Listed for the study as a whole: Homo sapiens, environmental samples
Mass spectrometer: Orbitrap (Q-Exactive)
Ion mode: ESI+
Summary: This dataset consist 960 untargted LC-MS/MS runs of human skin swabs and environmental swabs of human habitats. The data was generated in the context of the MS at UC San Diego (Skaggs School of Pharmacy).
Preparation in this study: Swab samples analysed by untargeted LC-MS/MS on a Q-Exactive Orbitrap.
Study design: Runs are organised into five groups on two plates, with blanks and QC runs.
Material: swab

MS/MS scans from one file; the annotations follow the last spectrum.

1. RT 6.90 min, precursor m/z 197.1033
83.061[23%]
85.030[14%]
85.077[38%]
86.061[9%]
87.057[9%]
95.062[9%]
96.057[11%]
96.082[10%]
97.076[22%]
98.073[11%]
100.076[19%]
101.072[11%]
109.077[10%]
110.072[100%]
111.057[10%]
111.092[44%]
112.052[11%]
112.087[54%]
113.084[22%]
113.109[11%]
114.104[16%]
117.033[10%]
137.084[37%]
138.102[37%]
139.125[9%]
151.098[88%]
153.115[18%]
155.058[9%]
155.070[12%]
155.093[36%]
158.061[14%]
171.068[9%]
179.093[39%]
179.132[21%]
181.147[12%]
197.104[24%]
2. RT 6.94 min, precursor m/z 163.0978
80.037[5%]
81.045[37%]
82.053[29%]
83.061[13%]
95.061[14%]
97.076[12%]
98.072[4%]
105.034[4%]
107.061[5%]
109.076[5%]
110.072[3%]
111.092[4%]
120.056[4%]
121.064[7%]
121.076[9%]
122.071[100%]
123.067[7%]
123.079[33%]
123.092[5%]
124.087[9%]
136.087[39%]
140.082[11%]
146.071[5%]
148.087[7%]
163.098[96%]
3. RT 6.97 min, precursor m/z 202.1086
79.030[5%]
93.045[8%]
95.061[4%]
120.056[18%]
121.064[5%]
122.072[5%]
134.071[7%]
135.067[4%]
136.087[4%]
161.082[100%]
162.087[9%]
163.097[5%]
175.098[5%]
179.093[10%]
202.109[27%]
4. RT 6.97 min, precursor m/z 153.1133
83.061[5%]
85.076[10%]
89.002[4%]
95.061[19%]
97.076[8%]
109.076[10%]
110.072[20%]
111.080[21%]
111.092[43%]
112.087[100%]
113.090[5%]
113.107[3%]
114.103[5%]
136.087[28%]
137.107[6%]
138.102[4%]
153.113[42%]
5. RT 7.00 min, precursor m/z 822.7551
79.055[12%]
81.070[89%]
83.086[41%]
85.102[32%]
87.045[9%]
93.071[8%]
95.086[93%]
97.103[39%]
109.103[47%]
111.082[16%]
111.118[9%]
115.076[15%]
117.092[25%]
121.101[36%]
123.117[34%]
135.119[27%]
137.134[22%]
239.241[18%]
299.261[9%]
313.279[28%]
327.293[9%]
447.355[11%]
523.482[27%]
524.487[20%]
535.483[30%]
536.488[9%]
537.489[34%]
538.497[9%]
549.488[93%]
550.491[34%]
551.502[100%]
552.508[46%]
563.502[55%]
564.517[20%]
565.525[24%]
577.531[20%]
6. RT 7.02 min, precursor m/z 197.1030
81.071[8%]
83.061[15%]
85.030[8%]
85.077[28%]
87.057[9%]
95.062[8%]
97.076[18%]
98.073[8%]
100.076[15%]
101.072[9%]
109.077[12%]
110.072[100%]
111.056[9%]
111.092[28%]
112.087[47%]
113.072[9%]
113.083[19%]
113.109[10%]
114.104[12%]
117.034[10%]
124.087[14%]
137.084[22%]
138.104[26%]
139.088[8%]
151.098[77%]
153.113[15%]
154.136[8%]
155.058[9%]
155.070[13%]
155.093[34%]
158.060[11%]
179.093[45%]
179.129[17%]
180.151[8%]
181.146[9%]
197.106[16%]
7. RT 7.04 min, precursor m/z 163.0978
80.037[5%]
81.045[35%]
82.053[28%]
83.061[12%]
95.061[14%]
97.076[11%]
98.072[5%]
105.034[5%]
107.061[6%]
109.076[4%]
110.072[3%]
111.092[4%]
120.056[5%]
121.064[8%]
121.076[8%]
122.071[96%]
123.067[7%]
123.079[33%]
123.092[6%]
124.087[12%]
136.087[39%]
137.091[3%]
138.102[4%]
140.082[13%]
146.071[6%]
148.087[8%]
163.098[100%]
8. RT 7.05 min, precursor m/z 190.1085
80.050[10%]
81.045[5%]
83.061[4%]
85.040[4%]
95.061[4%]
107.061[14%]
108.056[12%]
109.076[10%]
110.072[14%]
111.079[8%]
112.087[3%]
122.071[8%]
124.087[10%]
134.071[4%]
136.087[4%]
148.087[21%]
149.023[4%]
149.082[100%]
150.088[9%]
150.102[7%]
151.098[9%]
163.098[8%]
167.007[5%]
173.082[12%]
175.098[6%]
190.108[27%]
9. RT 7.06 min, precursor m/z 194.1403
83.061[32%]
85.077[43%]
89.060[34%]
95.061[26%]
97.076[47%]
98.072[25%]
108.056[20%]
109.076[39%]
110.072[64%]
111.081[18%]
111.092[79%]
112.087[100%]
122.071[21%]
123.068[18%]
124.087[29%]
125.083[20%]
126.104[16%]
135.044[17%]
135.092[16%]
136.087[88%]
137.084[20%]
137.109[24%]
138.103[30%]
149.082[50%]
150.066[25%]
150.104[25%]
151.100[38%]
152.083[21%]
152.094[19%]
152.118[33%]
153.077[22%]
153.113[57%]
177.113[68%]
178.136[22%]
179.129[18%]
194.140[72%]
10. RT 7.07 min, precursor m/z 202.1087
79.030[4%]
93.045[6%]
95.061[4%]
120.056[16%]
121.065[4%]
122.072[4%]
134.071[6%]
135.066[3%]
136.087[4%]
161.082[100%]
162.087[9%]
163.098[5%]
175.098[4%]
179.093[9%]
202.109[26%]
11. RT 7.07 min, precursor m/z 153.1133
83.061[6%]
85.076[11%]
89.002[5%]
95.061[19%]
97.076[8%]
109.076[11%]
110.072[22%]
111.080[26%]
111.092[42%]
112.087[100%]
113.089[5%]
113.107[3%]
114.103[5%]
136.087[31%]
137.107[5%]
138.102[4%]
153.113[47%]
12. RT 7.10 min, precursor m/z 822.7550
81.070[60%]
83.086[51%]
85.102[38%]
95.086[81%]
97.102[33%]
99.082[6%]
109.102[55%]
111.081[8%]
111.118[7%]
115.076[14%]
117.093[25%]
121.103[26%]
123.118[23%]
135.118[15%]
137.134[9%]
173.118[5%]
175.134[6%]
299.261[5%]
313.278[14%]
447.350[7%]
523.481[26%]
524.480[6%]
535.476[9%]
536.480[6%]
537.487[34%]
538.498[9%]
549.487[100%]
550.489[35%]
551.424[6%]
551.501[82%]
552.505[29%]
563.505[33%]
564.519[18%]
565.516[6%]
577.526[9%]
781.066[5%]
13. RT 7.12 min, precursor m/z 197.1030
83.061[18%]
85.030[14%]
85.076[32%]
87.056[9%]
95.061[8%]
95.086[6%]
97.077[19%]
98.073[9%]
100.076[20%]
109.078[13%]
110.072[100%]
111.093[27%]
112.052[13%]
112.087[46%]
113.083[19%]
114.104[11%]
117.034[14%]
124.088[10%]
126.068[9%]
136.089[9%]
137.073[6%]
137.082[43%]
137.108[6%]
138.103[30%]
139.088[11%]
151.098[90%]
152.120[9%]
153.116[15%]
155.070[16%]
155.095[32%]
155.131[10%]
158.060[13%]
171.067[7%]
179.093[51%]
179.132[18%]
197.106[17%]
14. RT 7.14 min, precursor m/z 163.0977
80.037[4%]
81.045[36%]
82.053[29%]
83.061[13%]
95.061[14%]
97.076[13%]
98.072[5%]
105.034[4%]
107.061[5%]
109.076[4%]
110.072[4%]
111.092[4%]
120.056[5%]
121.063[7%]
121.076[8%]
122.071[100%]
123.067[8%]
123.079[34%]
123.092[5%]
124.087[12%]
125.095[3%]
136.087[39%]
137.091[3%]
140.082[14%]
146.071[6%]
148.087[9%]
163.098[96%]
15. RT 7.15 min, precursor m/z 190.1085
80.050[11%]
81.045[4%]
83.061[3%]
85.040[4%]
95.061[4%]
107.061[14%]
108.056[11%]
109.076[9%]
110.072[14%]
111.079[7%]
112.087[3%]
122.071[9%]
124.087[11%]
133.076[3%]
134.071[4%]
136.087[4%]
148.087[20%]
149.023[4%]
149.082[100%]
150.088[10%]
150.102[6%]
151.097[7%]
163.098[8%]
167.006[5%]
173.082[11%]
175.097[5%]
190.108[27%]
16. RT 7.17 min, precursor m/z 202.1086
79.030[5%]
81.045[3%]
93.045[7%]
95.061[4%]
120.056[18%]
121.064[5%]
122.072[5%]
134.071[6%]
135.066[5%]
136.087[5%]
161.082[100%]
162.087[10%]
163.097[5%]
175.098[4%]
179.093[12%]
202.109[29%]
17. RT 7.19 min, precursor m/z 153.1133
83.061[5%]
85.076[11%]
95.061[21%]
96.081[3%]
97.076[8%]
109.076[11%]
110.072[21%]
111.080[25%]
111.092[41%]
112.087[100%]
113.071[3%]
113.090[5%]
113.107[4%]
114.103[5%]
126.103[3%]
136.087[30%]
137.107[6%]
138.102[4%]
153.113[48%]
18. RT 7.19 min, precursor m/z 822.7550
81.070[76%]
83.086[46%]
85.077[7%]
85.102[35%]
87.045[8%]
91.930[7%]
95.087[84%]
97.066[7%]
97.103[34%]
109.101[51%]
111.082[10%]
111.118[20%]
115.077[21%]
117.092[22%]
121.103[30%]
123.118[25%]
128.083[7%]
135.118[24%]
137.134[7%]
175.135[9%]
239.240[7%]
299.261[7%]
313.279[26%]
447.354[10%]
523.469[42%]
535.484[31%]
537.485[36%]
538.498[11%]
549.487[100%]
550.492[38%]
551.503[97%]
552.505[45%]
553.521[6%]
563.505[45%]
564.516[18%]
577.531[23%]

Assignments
1 (197.1033): Likely formula C8H12N4O2 ([M+H]+, ion C8H13N4O2+).
Possible structures for C8H12N4O2 [M+H]+ (probability): 0.09 2-acetamido-3-(1H-imidazol-5-yl)propanamide, CC(=O)NC(Cc1cnc[nH]1)C(N)=O | 0.06 N-acetyl-2-amino-3-(1H-imidazol-5-yl)propanamide, CC(=O)NC(=O)C(N)Cc1cnc[nH]1 | 0.03 CC(=N)NC(Cc1cnc[nH]1)C(=O)O (in silico) | 0.82 none of these
Peak formulas, by exact mass: 197.104 C8H13N4O2+ (precursor) | 179.093 C8H11N4O+ | 155.093 C6H11N4O+ | 155.070 C6H9N3O2+• | 155.058 C5H7N4O2+ | 151.098 C7H11N4+ | 138.102 C7H12N3+ | 114.104 C5H12N3+ | 112.087 C5H10N3+ | 111.092 C6H11N2+ | 110.072 C5H8N3+ | 109.077 C6H9N2+ | 100.076 C5H10NO+ | 97.076 C5H9N2+ | 86.061 C4H8NO+ | 85.077 C4H9N2+ | 85.030 C4H5O2+ | 83.061 C4H7N2+
2 (163.0978): Ion formula C8H11N4+; adduct and structure open.
Peak formulas, by exact mass: 163.098 C8H11N4+ (precursor) | 146.071 C8H8N3+ | 136.087 C7H10N3+ | 124.087 C6H10N3+ | 123.092 C7H11N2+ | 123.079 C6H9N3+• | 123.067 C5H7N4+ | 122.071 C6H8N3+ | 121.076 C7H9N2+ | 120.056 C6H6N3+ | 109.076 C6H9N2+ | 107.061 C6H7N2+ | 98.072 C4H8N3+ | 97.076 C5H9N2+ | 95.061 C5H7N2+ | 83.061 C4H7N2+ | 81.045 C4H5N2+
3 (202.1086): Ion formula C10H12N5+; adduct and structure open.
Peak formulas, by exact mass: 202.109 C10H12N5+ (precursor) | 175.098 C9H11N4+ | 161.082 C8H9N4+ | 136.087 C7H10N3+ | 134.071 C7H8N3+ | 122.072 C6H8N3+ | 120.056 C6H6N3+ | 93.045 C5H5N2+ | 79.030 C4H3N2+
4 (153.1133): Ion formula C7H13N4+; adduct and structure open.
Peak formulas, by exact mass: 153.113 C7H13N4+ (precursor) | 136.087 C7H10N3+ | 114.103 C5H12N3+ | 112.087 C5H10N3+ | 111.092 C6H11N2+ | 110.072 C5H8N3+ | 109.076 C6H9N2+ | 97.076 C5H9N2+ | 95.061 C5H7N2+ | 85.076 C4H9N2+ | 83.061 C4H7N2+
5 (822.7551): Lipid: TG 48:1 (C51H96O6, [M+NH4]+).
Peak formulas, by exact mass: 549.488 C35H65O4+ | 537.489 C34H65O4+ | 123.117 C9H15+ | 121.101 C9H13+ | 115.076 C6H11O2+ | 111.118 C8H15+ | 111.082 C7H11O+ | 95.086 C7H11+ | 93.071 C7H9+ | 87.045 C4H7O2+ | 85.102 C6H13+ | 83.086 C6H11+ | 81.070 C6H9+ | 79.055 C6H7+
6 (197.1030): Likely formula C8H12N4O2 ([M+H]+, ion C8H13N4O2+).
Possible structures for C8H12N4O2 [M+H]+ (probability): 0.09 2-acetamido-3-(1H-imidazol-5-yl)propanamide, CC(=O)NC(Cc1cnc[nH]1)C(N)=O | 0.06 N-acetyl-2-amino-3-(1H-imidazol-5-yl)propanamide, CC(=O)NC(=O)C(N)Cc1cnc[nH]1 | 0.03 CC(=N)NC(Cc1cnc[nH]1)C(=O)O (in silico) | 0.82 none of these
Peak formulas, by exact mass: 197.106 C8H13N4O2+ (precursor) | 179.093 C8H11N4O+ | 155.093 C6H11N4O+ | 155.070 C6H9N3O2+• | 155.058 C5H7N4O2+ | 153.113 C7H13N4+ | 151.098 C7H11N4+ | 139.088 C7H11N2O+ | 124.087 C6H10N3+ | 113.083 C4H9N4+ | 113.072 C5H9N2O+ | 112.087 C5H10N3+ | 111.092 C6H11N2+ | 111.056 C5H7N2O+ | 110.072 C5H8N3+ | 109.077 C6H9N2+ | 101.072 C4H9N2O+ | 100.076 C5H10NO+ | 98.073 C4H8N3+ | 97.076 C5H9N2+ | 87.057 C3H7N2O+ | 85.077 C4H9N2+ | 83.061 C4H7N2+ | 81.071 C6H9+
7 (163.0978): Ion formula C8H11N4+; adduct and structure open.
Peak formulas, by exact mass: 163.098 C8H11N4+ (precursor) | 146.071 C8H8N3+ | 136.087 C7H10N3+ | 124.087 C6H10N3+ | 123.092 C7H11N2+ | 123.079 C6H9N3+• | 123.067 C5H7N4+ | 122.071 C6H8N3+ | 121.076 C7H9N2+ | 120.056 C6H6N3+ | 109.076 C6H9N2+ | 107.061 C6H7N2+ | 98.072 C4H8N3+ | 97.076 C5H9N2+ | 95.061 C5H7N2+ | 83.061 C4H7N2+ | 81.045 C4H5N2+
8 (190.1085): Ion formula C9H12N5+; adduct and structure open.
Peak formulas, by exact mass: 190.108 C9H12N5+ (precursor) | 173.082 C9H9N4+ | 163.098 C8H11N4+ | 151.098 C7H11N4+ | 150.102 C8H12N3+ | 149.082 C7H9N4+ | 148.087 C8H10N3+ | 136.087 C7H10N3+ | 124.087 C6H10N3+ | 122.071 C6H8N3+ | 110.072 C5H8N3+ | 109.076 C6H9N2+ | 108.056 C5H6N3+ | 107.061 C6H7N2+ | 81.045 C4H5N2+ | 80.050 C5H6N+
9 (194.1403): Ion formula C9H16N5+; adduct and structure open.
Peak formulas, by exact mass: 194.140 C9H16N5+ (precursor) | 153.113 C7H13N4+ | 152.118 C8H14N3+ | 152.094 C6H10N5+ | 149.082 C7H9N4+ | 138.103 C7H12N3+ | 137.084 C6H9N4+ | 136.087 C7H10N3+ | 135.092 C8H11N2+ | 126.104 C6H12N3+ | 125.083 C5H9N4+ | 124.087 C6H10N3+ | 123.068 C5H7N4+ | 122.071 C6H8N3+ | 112.087 C5H10N3+ | 111.092 C6H11N2+ | 110.072 C5H8N3+ | 109.076 C6H9N2+ | 108.056 C5H6N3+ | 98.072 C4H8N3+ | 97.076 C5H9N2+ | 95.061 C5H7N2+ | 85.077 C4H9N2+ | 83.061 C4H7N2+
10 (202.1087): Ion formula C10H12N5+; adduct and structure open.
Peak formulas, by exact mass: 202.109 C10H12N5+ (precursor) | 163.098 C8H11N4+ | 161.082 C8H9N4+ | 136.087 C7H10N3+ | 134.071 C7H8N3+ | 122.072 C6H8N3+ | 120.056 C6H6N3+ | 93.045 C5H5N2+ | 79.030 C4H3N2+
11 (153.1133): Ion formula C7H13N4+; adduct and structure open.
Peak formulas, by exact mass: 153.113 C7H13N4+ (precursor) | 136.087 C7H10N3+ | 114.103 C5H12N3+ | 112.087 C5H10N3+ | 111.092 C6H11N2+ | 110.072 C5H8N3+ | 109.076 C6H9N2+ | 97.076 C5H9N2+ | 95.061 C5H7N2+ | 85.076 C4H9N2+ | 83.061 C4H7N2+
12 (822.7550): Lipid: TG 48:1 (C51H96O6, [M+NH4]+).
Peak formulas, by exact mass: 563.505 C36H67O4+ | 549.487 C35H65O4+ | 535.476 C34H63O4+ | 447.350 C28H47O4+ | 313.278 C22H35N+• | 175.134 C9H19O3+ | 173.118 C9H17O3+ | 137.134 C10H17+ | 135.118 C10H15+ | 123.118 C9H15+ | 121.103 C9H13+ | 115.076 C6H11O2+ | 111.081 C7H11O+ | 109.102 C8H13+ | 97.102 C7H13+ | 95.086 C7H11+ | 85.102 C6H13+ | 83.086 C6H11+ | 81.070 C6H9+
13 (197.1030): Likely formula C8H12N4O2 ([M+H]+, ion C8H13N4O2+).
Possible structures for C8H12N4O2 [M+H]+ (probability): 0.09 2-acetamido-3-(1H-imidazol-5-yl)propanamide, CC(=O)NC(Cc1cnc[nH]1)C(N)=O | 0.06 N-acetyl-2-amino-3-(1H-imidazol-5-yl)propanamide, CC(=O)NC(=O)C(N)Cc1cnc[nH]1 | 0.03 CC(=N)NC(Cc1cnc[nH]1)C(=O)O (in silico) | 0.82 none of these
Peak formulas, by exact mass: 197.106 C8H13N4O2+ (precursor) | 179.093 C8H11N4O+ | 155.070 C6H9N3O2+• | 151.098 C7H11N4+ | 139.088 C7H11N2O+ | 138.103 C7H12N3+ | 137.082 C6H9N4+ | 126.068 C5H8N3O+ | 113.083 C4H9N4+ | 112.087 C5H10N3+ | 110.072 C5H8N3+ | 100.076 C5H10NO+ | 98.073 C4H8N3+ | 97.077 C5H9N2+ | 95.061 C5H7N2+ | 87.056 C3H7N2O+ | 85.076 C4H9N2+ | 85.030 C4H5O2+ | 83.061 C4H7N2+
14 (163.0977): Ion formula C8H11N4+; adduct and structure open.
Peak formulas, by exact mass: 163.098 C8H11N4+ (precursor) | 146.071 C8H8N3+ | 136.087 C7H10N3+ | 124.087 C6H10N3+ | 123.092 C7H11N2+ | 123.079 C6H9N3+• | 123.067 C5H7N4+ | 122.071 C6H8N3+ | 121.076 C7H9N2+ | 120.056 C6H6N3+ | 110.072 C5H8N3+ | 107.061 C6H7N2+ | 98.072 C4H8N3+ | 97.076 C5H9N2+ | 95.061 C5H7N2+ | 83.061 C4H7N2+ | 81.045 C4H5N2+
15 (190.1085): Ion formula C9H12N5+; adduct and structure open.
Peak formulas, by exact mass: 190.108 C9H12N5+ (precursor) | 173.082 C9H9N4+ | 163.098 C8H11N4+ | 151.097 C7H11N4+ | 150.102 C8H12N3+ | 149.082 C7H9N4+ | 148.087 C8H10N3+ | 124.087 C6H10N3+ | 122.071 C6H8N3+ | 110.072 C5H8N3+ | 109.076 C6H9N2+ | 108.056 C5H6N3+ | 107.061 C6H7N2+ | 80.050 C5H6N+
16 (202.1086): Ion formula C10H12N5+; adduct and structure open.
Peak formulas, by exact mass: 202.109 C10H12N5+ (precursor) | 175.098 C9H11N4+ | 161.082 C8H9N4+ | 136.087 C7H10N3+ | 135.066 C6H7N4+ | 134.071 C7H8N3+ | 122.072 C6H8N3+ | 120.056 C6H6N3+ | 93.045 C5H5N2+ | 79.030 C4H3N2+
17 (153.1133): Ion formula C7H13N4+; adduct and structure open.
Peak formulas, by exact mass: 153.113 C7H13N4+ (precursor) | 136.087 C7H10N3+ | 114.103 C5H12N3+ | 112.087 C5H10N3+ | 111.092 C6H11N2+ | 110.072 C5H8N3+ | 109.076 C6H9N2+ | 97.076 C5H9N2+ | 95.061 C5H7N2+ | 85.076 C4H9N2+ | 83.061 C4H7N2+
18 (822.7550): [M+NH4]+ of TG 48:1, C51H96O6 (rule-based lipid annotation).
Peak formulas, by exact mass: 563.505 C36H67O4+ | 553.521 C35H69O4+ | 551.503 C35H67O4+ | 137.134 C10H17+ | 135.118 C10H15+ | 123.118 C9H15+ | 117.092 C6H13O2+ | 115.077 C6H11O2+ | 111.118 C8H15+ | 109.101 C8H13+ | 97.066 C6H9O+ | 87.045 C4H7O2+ | 85.102 C6H13+ | 83.086 C6H11+ | 81.070 C6H9+
